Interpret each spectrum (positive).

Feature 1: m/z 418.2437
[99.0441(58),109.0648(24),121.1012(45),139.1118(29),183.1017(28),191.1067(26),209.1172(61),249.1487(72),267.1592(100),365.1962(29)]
Ion C20H36NO8+, likely [M+NH4]+ of C20H32O8; structure open. (p = 0.96). Retention time: 4.8 min.
Annotated peaks: 99.0441 C5H7O2+; 109.0648 C7H9O+; 139.1118 C9H15O+; 183.1017 C10H15O3+; 191.1067 C12H15O2+; 209.1172 C12H17O3+; 267.1592 C15H23O4+ (loss of C5H13NO4); 365.1962 C20H29O6+ (loss of 2 H2O + NH3)

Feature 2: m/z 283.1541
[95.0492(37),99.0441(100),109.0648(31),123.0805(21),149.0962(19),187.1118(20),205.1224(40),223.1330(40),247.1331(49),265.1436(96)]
Composition C15H23O5+; not identified further. (p = 1.00). Retention time: 4.8 min.
Annotated peaks: 95.0492 C6H7O+ (loss of C9H16O4); 99.0441 C5H7O2+ (loss of C10H16O3); 109.0648 C7H9O+ (loss of C8H14O4); 187.1118 C13H15O+ (loss of C2H8O4); 205.1224 C13H17O2+ (loss of C2H6O3); 223.1330 C13H19O3+ (loss of C2H4O2); 247.1331 C15H19O3+ (loss of 2 H2O); 265.1436 C15H21O4+ (loss of H2O)

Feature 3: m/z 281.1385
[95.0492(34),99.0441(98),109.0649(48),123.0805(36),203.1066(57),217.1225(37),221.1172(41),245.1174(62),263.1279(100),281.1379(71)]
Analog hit: artemisinin | CC1CCC2C(C)C(=O)OC3OC4(C)CCC1C32OO4 | [M+H-H2O]+ | delta +15.9949 | +O. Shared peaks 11, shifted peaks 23. That gives C15H21O5+. The scaffold is a hypothesis. Retention time: 4.8 min.
Annotated peaks: 95.0492 C6H7O+ (loss of C9H14O4); 99.0441 C5H7O2+ (loss of C10H14O3); 109.0649 C7H9O+ (loss of C8H12O4); 203.1066 C13H15O2+ (loss of C2H6O3); 217.1225 C14H17O2+ (loss of CH2O2 + H2O); 221.1172 C13H17O3+ (loss of C2H4O2); 245.1174 C15H17O3+ (loss of 2 H2O); 263.1279 C15H19O4+ (loss of H2O); 281.1379 precursor

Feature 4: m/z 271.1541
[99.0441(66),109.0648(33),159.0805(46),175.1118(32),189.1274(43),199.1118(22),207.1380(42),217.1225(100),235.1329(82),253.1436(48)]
Composition C14H23O5+; not identified further. (p = 1.00). Retention time: 4.8 min.
Annotated peaks: 99.0441 C5H7O2+ (loss of C9H16O3); 109.0648 C7H9O+ (loss of C7H14O4); 159.0805 C11H11O+ (loss of C3H12O4); 175.1118 C12H15O+ (loss of C2H8O4); 189.1274 C13H17O+ (loss of CH6O4); 199.1118 C14H15O+ (loss of H8O4); 207.1380 C13H19O2+ (loss of CH2O2 + H2O); 217.1225 C14H17O2+ (loss of 3 H2O); 235.1329 C14H19O3+ (loss of 2 H2O); 253.1436 C14H21O4+ (loss of H2O)

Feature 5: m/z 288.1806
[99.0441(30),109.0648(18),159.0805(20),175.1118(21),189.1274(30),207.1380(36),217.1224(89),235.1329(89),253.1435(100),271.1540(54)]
Ion C14H26NO5+, likely [M+NH4]+ of C14H22O5; structure open. (p = 1.00). Retention time: 4.9 min.
Annotated peaks: 99.0441 C5H7O2+ (loss of C9H19NO3); 109.0648 C7H9O+ (loss of C7H17NO4); 159.0805 C11H11O+ (loss of C3H15NO4); 175.1118 C12H15O+ (loss of C2H11NO4); 189.1274 C13H17O+ (loss of CH9NO4); 207.1380 C13H19O2+ (loss of CH7NO3); 217.1224 C14H17O2+ (loss of H9NO3); 235.1329 C14H19O3+ (loss of 2 H2O + NH3); 253.1435 C14H21O4+ (loss of H2O + NH3); 271.1540 C14H23O5+ (loss of NH3)

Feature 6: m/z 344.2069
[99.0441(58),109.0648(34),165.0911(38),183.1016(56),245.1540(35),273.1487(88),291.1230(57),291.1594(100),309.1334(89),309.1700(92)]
Composition C17H30NO6+; not identified further. (p = 0.91). Retention time: 4.9 min.
Annotated peaks: 99.0441 C5H7O2+; 109.0648 C7H9O+; 165.0911 C10H13O2+ (loss of C7H17NO4); 183.1016 C10H15O3+ (loss of C7H15NO3); 245.1540 C16H21O2+ (loss of CH9NO4); 273.1487 C17H21O3+ (loss of H9NO3); 291.1594 C17H23O4+ (loss of 2 H2O + NH3); 309.1700 C17H25O5+ (loss of H2O + NH3)

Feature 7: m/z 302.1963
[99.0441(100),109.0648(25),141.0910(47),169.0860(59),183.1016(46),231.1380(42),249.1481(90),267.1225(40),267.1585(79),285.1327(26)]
Composition C15H28NO5+; not identified further. (p = 1.00). Retention time: 4.9 min.
Annotated peaks: 99.0441 C5H7O2+; 109.0648 C7H9O+ (loss of C8H19NO4); 141.0910 C8H13O2+ (loss of C7H15NO3); 169.0860 C9H13O3+ (loss of C6H15NO2); 183.1016 C10H15O3+ (loss of C5H13NO2); 231.1380 C15H19O2+ (loss of H9NO3); 249.1481 C15H21O3+ (loss of 2 H2O + NH3); 267.1585 C15H23O4+ (loss of H2O + NH3)

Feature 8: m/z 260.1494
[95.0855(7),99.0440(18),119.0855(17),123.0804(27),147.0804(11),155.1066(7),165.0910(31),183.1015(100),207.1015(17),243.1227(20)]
Composition C12H22NO5+; not identified further. (p = 1.00). Retention time: 4.9 min.
Annotated peaks: 95.0855 C7H11+ (loss of C5H11NO5); 99.0440 C5H7O2+ (loss of C7H15NO3); 119.0855 C9H11+ (loss of C3H11NO5); 147.0804 C10H11O+ (loss of C2H11NO4); 155.1066 C9H15O2+ (loss of C3H7NO3); 165.0910 C10H13O2+ (loss of C2H9NO3); 183.1015 C10H15O3+ (loss of C2H7NO2); 207.1015 C12H15O3+ (loss of 2 H2O + NH3); 243.1227 C12H19O5+ (loss of NH3)

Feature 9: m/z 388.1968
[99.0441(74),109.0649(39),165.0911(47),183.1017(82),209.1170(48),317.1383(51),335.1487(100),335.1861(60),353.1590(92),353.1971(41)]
Ion C18H30NO8+, likely [M+NH4]+ of C18H26O8; structure open. (p = 0.91). Retention time: 4.9 min.
Annotated peaks: 99.0441 C5H7O2+; 109.0649 C7H9O+; 165.0911 C10H13O2+; 183.1017 C10H15O3+; 209.1170 C12H17O3+ (loss of C6H13NO5); 317.1383 C18H21O5+ (loss of H9NO3); 335.1487 C18H23O6+ (loss of 2 H2O + NH3); 353.1590 C18H25O7+ (loss of H2O + NH3)

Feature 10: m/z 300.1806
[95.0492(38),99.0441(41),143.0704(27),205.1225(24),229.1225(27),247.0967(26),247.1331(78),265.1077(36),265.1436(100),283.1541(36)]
Ion C15H26NO5+, likely [M+NH4]+ of C15H22O5; structure open. (p = 0.97). Retention time: 4.9 min.
Annotated peaks: 95.0492 C6H7O+; 99.0441 C5H7O2+; 143.0704 C7H11O3+ (loss of C8H15NO2); 205.1225 C13H17O2+ (loss of C2H9NO3); 229.1225 C15H17O2+ (loss of H9NO3); 247.1331 C15H19O3+ (loss of 2 H2O + NH3); 265.1436 C15H21O4+ (loss of H2O + NH3); 283.1541 C15H23O5+ (loss of NH3)

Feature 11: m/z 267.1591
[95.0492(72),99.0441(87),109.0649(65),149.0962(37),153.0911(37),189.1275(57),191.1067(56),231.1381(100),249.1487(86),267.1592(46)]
Composition C15H23O4+; not identified further. (p = 1.00). Retention time: 4.9 min.
Annotated peaks: 95.0492 C6H7O+ (loss of C9H16O3); 99.0441 C5H7O2+ (loss of C10H16O2); 109.0649 C7H9O+ (loss of C8H14O3); 153.0911 C9H13O2+ (loss of C6H10O2); 189.1275 C13H17O+ (loss of C2H6O3); 191.1067 C12H15O2+ (loss of C3H8O2); 231.1381 C15H19O2+ (loss of 2 H2O); 249.1487 C15H21O3+ (loss of H2O); 267.1592 precursor

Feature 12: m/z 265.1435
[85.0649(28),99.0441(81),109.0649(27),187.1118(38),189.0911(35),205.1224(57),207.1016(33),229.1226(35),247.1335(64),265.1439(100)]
Composition C15H21O4+; not identified further. (p = 1.00). Retention time: 4.9 min.
Annotated peaks: 85.0649 C5H9O+ (loss of C10H12O3); 99.0441 C5H7O2+ (loss of C10H14O2); 109.0649 C7H9O+ (loss of C8H12O3); 187.1118 C13H15O+ (loss of C2H6O3); 189.0911 C12H13O2+ (loss of C3H8O2); 205.1224 C13H17O2+ (loss of C2H4O2); 207.1016 C12H15O3+ (loss of C3H6O); 229.1226 C15H17O2+ (loss of 2 H2O); 247.1335 C15H19O3+ (loss of H2O); 265.1439 precursor

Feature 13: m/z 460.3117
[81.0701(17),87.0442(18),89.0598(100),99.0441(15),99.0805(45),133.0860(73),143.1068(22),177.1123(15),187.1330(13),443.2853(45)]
Ion C20H46NO10+, likely [M+NH4]+ of C20H42O10; structure open. (p = 0.93). Retention time: 4.9 min.
Annotated peaks: 81.0701 C6H9+; 87.0442 C4H7O2+; 89.0598 C4H9O2+; 99.0441 C5H7O2+; 99.0805 C6H11O+; 143.1068 C8H15O2+; 177.1123 C8H17O4+; 187.1330 C10H19O3+; 443.2853 C20H43O10+ (loss of NH3)

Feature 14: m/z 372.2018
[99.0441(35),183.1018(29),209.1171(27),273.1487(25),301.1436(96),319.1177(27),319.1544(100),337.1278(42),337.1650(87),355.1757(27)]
Ion C18H30NO7+, likely [M+NH4]+ of C18H26O7; structure open. (p = 0.97). Retention time: 4.9 min.
Annotated peaks: 99.0441 C5H7O2+; 183.1018 C10H15O3+ (loss of C8H15NO4); 209.1171 C12H17O3+ (loss of C6H13NO4); 273.1487 C17H21O3+ (loss of CH9NO4); 301.1436 C18H21O4+ (loss of H9NO3); 319.1544 C18H23O5+ (loss of 2 H2O + NH3); 337.1650 C18H25O6+ (loss of H2O + NH3); 355.1757 C18H27O7+ (loss of NH3)

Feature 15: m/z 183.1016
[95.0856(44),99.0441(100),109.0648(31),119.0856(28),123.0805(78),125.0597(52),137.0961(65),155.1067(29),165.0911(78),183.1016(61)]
Composition C10H15O3+; not identified further. (p = 1.00). Retention time: 4.9 min.
Annotated peaks: 95.0856 C7H11+ (loss of C3H4O3); 99.0441 C5H7O2+ (loss of C5H8O); 109.0648 C7H9O+ (loss of C3H6O2); 119.0856 C9H11+ (loss of CH2O2 + H2O); 125.0597 C7H9O2+ (loss of C3H6O); 137.0961 C9H13O+ (loss of CH2O2); 155.1067 C9H15O2+ (loss of CO); 165.0911 C10H13O2+ (loss of H2O); 183.1016 precursor

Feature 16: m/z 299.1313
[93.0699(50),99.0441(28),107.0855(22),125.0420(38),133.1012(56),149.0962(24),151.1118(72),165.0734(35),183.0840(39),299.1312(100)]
Composition C15H23O4S+; not identified further. (p = 0.97). Retention time: 4.9 min.
Annotated peaks: 93.0699 C7H9+; 99.0441 C5H7O2+; 107.0855 C8H11+ (loss of C7H12O4S); 125.0420 C7H9S+ (loss of C8H14O4); 151.1118 C10H15O+ (loss of C5H8O3S); 165.0734 C10H13S+ (loss of C5H10O4); 183.0840 C10H15OS+ (loss of C5H8O3); 299.1312 precursor

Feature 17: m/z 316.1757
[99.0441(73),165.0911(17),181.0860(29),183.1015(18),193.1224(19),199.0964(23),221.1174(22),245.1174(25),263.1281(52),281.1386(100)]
Ion C15H26NO6+, likely [M+NH4]+ of C15H22O6; structure open. (p = 0.98). Retention time: 4.9 min.
Annotated peaks: 99.0441 C5H7O2+; 165.0911 C10H13O2+ (loss of C5H13NO4); 181.0860 C10H13O3+ (loss of C5H13NO3); 183.1015 C10H15O3+ (loss of C5H11NO3); 193.1224 C12H17O2+ (loss of C3H9NO4); 199.0964 C10H15O4+ (loss of C5H11NO2); 221.1174 C13H17O3+ (loss of C2H9NO3); 245.1174 C15H17O3+ (loss of H9NO3); 263.1281 C15H19O4+ (loss of 2 H2O + NH3); 281.1386 C15H21O5+ (loss of H2O + NH3)

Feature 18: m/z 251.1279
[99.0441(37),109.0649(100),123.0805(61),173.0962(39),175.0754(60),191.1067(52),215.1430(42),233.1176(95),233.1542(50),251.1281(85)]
Composition C14H19O4+; not identified further. (p = 1.00). Retention time: 4.9 min.
Annotated peaks: 99.0441 C5H7O2+ (loss of C9H12O2); 109.0649 C7H9O+ (loss of C7H10O3); 173.0962 C12H13O+ (loss of C2H6O3); 175.0754 C11H11O2+ (loss of C3H8O2); 191.1067 C12H15O2+ (loss of C2H4O2); 233.1176 C14H17O3+ (loss of H2O); 251.1281 precursor

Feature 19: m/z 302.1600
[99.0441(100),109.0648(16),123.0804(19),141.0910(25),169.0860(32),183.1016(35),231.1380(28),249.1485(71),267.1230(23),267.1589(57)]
Ion C14H24NO6+, likely [M+NH4]+ of C14H20O6; structure open. (p = 0.97). Retention time: 4.9 min.
Annotated peaks: 99.0441 C5H7O2+; 109.0648 C7H9O+ (loss of C7H15NO5); 141.0910 C8H13O2+ (loss of C6H11NO4); 169.0860 C9H13O3+ (loss of C5H11NO3); 183.1016 C10H15O3+ (loss of C4H9NO3); 267.1230 C14H19O5+ (loss of H2O + NH3)

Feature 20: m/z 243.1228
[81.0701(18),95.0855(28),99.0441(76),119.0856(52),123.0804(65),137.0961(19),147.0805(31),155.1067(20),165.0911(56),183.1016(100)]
Composition C12H19O5+; not identified further. (p = 1.00). Retention time: 4.9 min.
Annotated peaks: 81.0701 C6H9+ (loss of C6H10O5); 95.0855 C7H11+ (loss of C5H8O5); 99.0441 C5H7O2+ (loss of C7H12O3); 119.0856 C9H11+ (loss of C3H8O5); 137.0961 C9H13O+ (loss of C3H6O4); 147.0805 C10H11O+ (loss of C2H8O4); 155.1067 C9H15O2+ (loss of C3H4O3); 165.0911 C10H13O2+ (loss of C2H6O3); 183.1016 C10H15O3+ (loss of C2H4O2)

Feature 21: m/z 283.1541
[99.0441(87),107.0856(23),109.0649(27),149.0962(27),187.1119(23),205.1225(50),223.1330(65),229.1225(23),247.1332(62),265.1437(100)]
Composition C15H23O5+; not identified further. (p = 1.00). Retention time: 4.9 min.
Annotated peaks: 99.0441 C5H7O2+ (loss of C10H16O3); 107.0856 C8H11+ (loss of C7H12O5); 109.0649 C7H9O+ (loss of C8H14O4); 187.1119 C13H15O+ (loss of C2H8O4); 205.1225 C13H17O2+ (loss of C2H6O3); 223.1330 C13H19O3+ (loss of C2H4O2); 229.1225 C15H17O2+ (loss of 3 H2O); 247.1332 C15H19O3+ (loss of 2 H2O); 265.1437 C15H21O4+ (loss of H2O)

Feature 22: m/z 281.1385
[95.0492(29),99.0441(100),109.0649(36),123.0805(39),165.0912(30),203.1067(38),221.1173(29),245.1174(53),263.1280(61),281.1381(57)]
Composition C15H21O5+; not identified further. (p = 1.00). Retention time: 4.9 min.
Annotated peaks: 95.0492 C6H7O+ (loss of C9H14O4); 99.0441 C5H7O2+ (loss of C10H14O3); 109.0649 C7H9O+ (loss of C8H12O4); 165.0912 C10H13O2+ (loss of C5H8O3); 203.1067 C13H15O2+ (loss of C2H6O3); 221.1173 C13H17O3+ (loss of C2H4O2); 245.1174 C15H17O3+ (loss of 2 H2O); 263.1280 C15H19O4+ (loss of H2O); 281.1381 precursor

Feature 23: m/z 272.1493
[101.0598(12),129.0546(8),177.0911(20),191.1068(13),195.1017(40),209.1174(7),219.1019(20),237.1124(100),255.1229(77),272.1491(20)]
Ion C13H22NO5+, likely [M+NH4]+ of C13H18O5; structure open. (p = 0.99). Retention time: 4.9 min.
Annotated peaks: 101.0598 C5H9O2+ (loss of C8H13NO3); 129.0546 C6H9O3+ (loss of C7H13NO2); 177.0911 C11H13O2+ (loss of C2H9NO3); 191.1068 C12H15O2+ (loss of CH7NO3); 195.1017 C11H15O3+ (loss of C2H7NO2); 209.1174 C12H17O3+ (loss of CH5NO2); 219.1019 C13H15O3+ (loss of 2 H2O + NH3); 237.1124 C13H17O4+ (loss of H2O + NH3); 255.1229 C13H19O5+ (loss of NH3); 272.1491 precursor

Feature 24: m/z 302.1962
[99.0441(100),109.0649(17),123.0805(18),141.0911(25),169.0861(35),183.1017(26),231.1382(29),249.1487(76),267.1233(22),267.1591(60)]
Ion C15H28NO5+, likely [M+NH4]+ of C15H24O5; structure open. (p = 0.99). Retention time: 5.0 min.
Annotated peaks: 99.0441 C5H7O2+; 109.0649 C7H9O+ (loss of C8H19NO4); 141.0911 C8H13O2+ (loss of C7H15NO3); 169.0861 C9H13O3+ (loss of C6H15NO2); 183.1017 C10H15O3+ (loss of C5H13NO2); 231.1382 C15H19O2+ (loss of H9NO3); 249.1487 C15H21O3+ (loss of 2 H2O + NH3); 267.1591 C15H23O4+ (loss of H2O + NH3)

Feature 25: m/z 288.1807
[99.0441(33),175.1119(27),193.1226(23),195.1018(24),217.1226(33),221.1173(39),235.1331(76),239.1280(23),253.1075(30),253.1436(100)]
Ion C14H26NO5+, likely [M+NH4]+ of C14H22O5; structure open. (p = 0.97). Retention time: 5.0 min.
Annotated peaks: 99.0441 C5H7O2+ (loss of C9H19NO3); 175.1119 C12H15O+ (loss of C2H11NO4); 193.1226 C12H17O2+ (loss of C2H9NO3); 195.1018 C11H15O3+ (loss of C3H11NO2); 217.1226 C14H17O2+ (loss of H9NO3); 221.1173 C13H17O3+ (loss of CH9NO2); 235.1331 C14H19O3+ (loss of 2 H2O + NH3); 239.1280 C13H19O4+ (loss of CH7NO); 253.1436 C14H21O4+ (loss of H2O + NH3)

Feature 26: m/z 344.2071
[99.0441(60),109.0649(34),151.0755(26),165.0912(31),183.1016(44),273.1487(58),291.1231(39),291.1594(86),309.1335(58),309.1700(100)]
Ion C17H30NO6+, likely [M+NH4]+ of C17H26O6; structure open. (p = 0.97). Retention time: 5.0 min.
Annotated peaks: 99.0441 C5H7O2+; 109.0649 C7H9O+; 151.0755 C9H11O2+ (loss of C8H19NO4); 165.0912 C10H13O2+ (loss of C7H17NO4); 183.1016 C10H15O3+ (loss of C7H15NO3); 273.1487 C17H21O3+ (loss of H9NO3); 291.1594 C17H23O4+ (loss of 2 H2O + NH3); 309.1700 C17H25O5+ (loss of H2O + NH3)

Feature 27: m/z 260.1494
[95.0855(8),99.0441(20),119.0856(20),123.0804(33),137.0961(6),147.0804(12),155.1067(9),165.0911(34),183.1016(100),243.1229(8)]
Composition C12H22NO5+; not identified further. (p = 1.00). Retention time: 5.0 min.
Annotated peaks: 95.0855 C7H11+ (loss of C5H11NO5); 99.0441 C5H7O2+ (loss of C7H15NO3); 119.0856 C9H11+ (loss of C3H11NO5); 137.0961 C9H13O+ (loss of C3H9NO4); 147.0804 C10H11O+ (loss of C2H11NO4); 155.1067 C9H15O2+ (loss of C3H7NO3); 165.0911 C10H13O2+ (loss of C2H9NO3); 183.1016 C10H15O3+ (loss of C2H7NO2); 243.1229 C12H19O5+ (loss of NH3)

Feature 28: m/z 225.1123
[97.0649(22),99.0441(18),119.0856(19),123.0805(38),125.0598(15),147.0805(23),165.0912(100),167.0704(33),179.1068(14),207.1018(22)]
Composition C12H17O4+; not identified further. (p = 1.00). Retention time: 5.0 min.
Annotated peaks: 97.0649 C6H9O+ (loss of C6H8O3); 99.0441 C5H7O2+ (loss of C7H10O2); 119.0856 C9H11+ (loss of C3H6O4); 125.0598 C7H9O2+ (loss of C5H8O2); 147.0805 C10H11O+ (loss of C2H6O3); 165.0912 C10H13O2+ (loss of C2H4O2); 167.0704 C9H11O3+ (loss of C3H6O); 179.1068 C11H15O2+ (loss of CH2O2); 207.1018 C12H15O3+ (loss of H2O)

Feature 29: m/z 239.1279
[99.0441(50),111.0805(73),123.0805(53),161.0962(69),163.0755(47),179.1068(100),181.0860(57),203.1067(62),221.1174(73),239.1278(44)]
Composition C13H19O4+; not identified further. (p = 1.00). Retention time: 5.0 min.
Annotated peaks: 99.0441 C5H7O2+ (loss of C8H12O2); 111.0805 C7H11O+ (loss of C6H8O3); 161.0962 C11H13O+ (loss of C2H6O3); 163.0755 C10H11O2+ (loss of C3H8O2); 179.1068 C11H15O2+ (loss of C2H4O2); 181.0860 C10H13O3+ (loss of C3H6O); 203.1067 C13H15O2+ (loss of 2 H2O); 221.1174 C13H17O3+ (loss of H2O); 239.1278 precursor

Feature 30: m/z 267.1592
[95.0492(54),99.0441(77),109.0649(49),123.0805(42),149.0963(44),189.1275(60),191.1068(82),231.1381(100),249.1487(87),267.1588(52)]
Composition C15H23O4+; not identified further. (p = 1.00). Retention time: 5.0 min.
Annotated peaks: 95.0492 C6H7O+ (loss of C9H16O3); 99.0441 C5H7O2+ (loss of C10H16O2); 109.0649 C7H9O+ (loss of C8H14O3); 189.1275 C13H17O+ (loss of C2H6O3); 191.1068 C12H15O2+ (loss of C3H8O2); 231.1381 C15H19O2+ (loss of 2 H2O); 249.1487 C15H21O3+ (loss of H2O); 267.1588 precursor

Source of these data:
Source given for the study: environmental samples
Acquired on: Q Exactive
Study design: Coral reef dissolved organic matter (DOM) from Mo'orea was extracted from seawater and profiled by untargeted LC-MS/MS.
Setting: coral reef, Mo'orea
Method: Q Exactive LC-MS/MS, PPL extract
Material: seawater DOM (PPL extract)
Data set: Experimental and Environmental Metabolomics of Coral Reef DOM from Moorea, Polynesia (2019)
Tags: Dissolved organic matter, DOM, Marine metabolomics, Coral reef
